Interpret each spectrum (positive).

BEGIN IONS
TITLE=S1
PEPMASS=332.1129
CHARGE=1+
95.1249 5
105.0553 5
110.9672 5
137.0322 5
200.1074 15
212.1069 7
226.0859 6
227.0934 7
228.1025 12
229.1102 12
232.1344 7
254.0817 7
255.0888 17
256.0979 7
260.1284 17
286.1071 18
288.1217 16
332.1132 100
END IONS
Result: Composition C17H18NO6+; not identified further. Estimated probability 0.99. Elutes at 2.8 min.
Assigned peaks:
  332.1132 = precursor
  286.1071 = C16H16NO4+ loss of CH2O2
  260.1284 = C15H18NO3+ loss of C2O3
  256.0979 = C15H14NO3+ loss of C2H4O3
  255.0888 = C15H13NO3+•
  254.0817 = C15H12NO3+ loss of C2H6O3
  232.1344 = C14H18NO2+ loss of C3O4
  229.1102 = C14H15NO2+•
  228.1025 = C14H14NO2+
  226.0859 = C14H12NO2+
  212.1069 = C14H14NO+
  200.1074 = C13H14NO+
  105.0553 = C4H9O3+

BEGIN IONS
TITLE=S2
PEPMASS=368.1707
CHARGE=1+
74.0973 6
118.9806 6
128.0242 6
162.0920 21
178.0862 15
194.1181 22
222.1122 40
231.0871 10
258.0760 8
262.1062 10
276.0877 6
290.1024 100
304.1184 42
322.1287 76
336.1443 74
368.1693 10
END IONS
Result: Composition C18H26NO7+; not identified further. Estimated probability 0.96. Elutes at 2.9 min.
Assigned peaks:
  368.1693 = precursor
  336.1443 = C17H22NO6+ loss of CH4O
  322.1287 = C16H20NO6+ loss of C2H6O
  304.1184 = C16H18NO5+ loss of C2H8O2
  290.1024 = C15H16NO5+ loss of C3H10O2
  231.0871 = C10H15O6+
  222.1122 = C12H16NO3+
  194.1181 = C11H16NO2+
  178.0862 = C10H12NO2+
  162.0920 = C10H12NO+
  74.0973 = C4H12N+

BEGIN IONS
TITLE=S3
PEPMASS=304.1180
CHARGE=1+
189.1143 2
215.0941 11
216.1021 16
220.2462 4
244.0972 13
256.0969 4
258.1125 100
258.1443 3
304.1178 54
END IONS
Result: Ion C16H18NO5+, likely [M+H]+ of C16H17NO5; structure open. Estimated probability 0.89. Elutes at 3.1 min.
Assigned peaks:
  304.1178 = precursor
  258.1125 = C15H16NO3+ loss of CH2O2
  244.0972 = C14H14NO3+ loss of C2H4O2
  216.1021 = C13H14NO2+ loss of C3H4O3
  215.0941 = C13H13NO2+•

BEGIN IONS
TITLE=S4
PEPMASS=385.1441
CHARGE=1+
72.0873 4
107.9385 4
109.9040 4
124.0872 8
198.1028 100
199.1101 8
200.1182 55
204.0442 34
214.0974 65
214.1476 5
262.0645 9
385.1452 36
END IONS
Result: Ion C18H21N6O2S+, likely [M+H]+ of C18H20N6O2S; structure open. Likely class: Benzene and substituted derivatives. Estimated probability 0.98. Elutes at 3.1 min.
Ranked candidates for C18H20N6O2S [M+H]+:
  Cc1cc(C)nc(Nc2ccc(S(=O)(=O)Nc3nc(C)cc(C)n3)cc2)n1 (in silico): 23%
  none of these: 77%
Assigned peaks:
  385.1452 = precursor
  262.0645 = C12H12N3O2S+
  214.0974 = C12H12N3O+
  200.1182 = C12H14N3+
  124.0872 = C6H10N3+

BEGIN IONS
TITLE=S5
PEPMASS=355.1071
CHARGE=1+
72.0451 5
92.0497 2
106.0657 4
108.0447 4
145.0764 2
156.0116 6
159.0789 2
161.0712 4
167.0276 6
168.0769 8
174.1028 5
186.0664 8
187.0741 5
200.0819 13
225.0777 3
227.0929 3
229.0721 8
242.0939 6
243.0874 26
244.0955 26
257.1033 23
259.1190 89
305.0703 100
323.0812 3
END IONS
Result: Ion C14H19N4O5S+, likely [M+H]+ of C14H18N4O5S; structure open. Estimated probability 0.95. Elutes at 3.2 min.
Assigned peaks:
  305.0703 = C13H13N4O3S+ loss of CH6O2
  259.1190 = C13H15N4O2+ loss of CH4O3S
  257.1033 = C13H13N4O2+ loss of CH6O3S
  244.0955 = C12H12N4O2+•
  243.0874 = C12H11N4O2+
  242.0939 = C13H12N3O2+
  229.0721 = C11H9N4O2+
  200.0819 = C11H10N3O+
  186.0664 = C10H8N3O+
  174.1028 = C10H12N3+
  168.0769 = C7H10N3O2+
  167.0276 = C7H7N2OS+
  161.0712 = C9H9N2O+
  156.0116 = C6H6NO2S+
  106.0657 = C7H8N+
  72.0451 = C3H6NO+

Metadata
Run type: pooled QC
Study: ChemProp2-Xenobiotic Metabolism
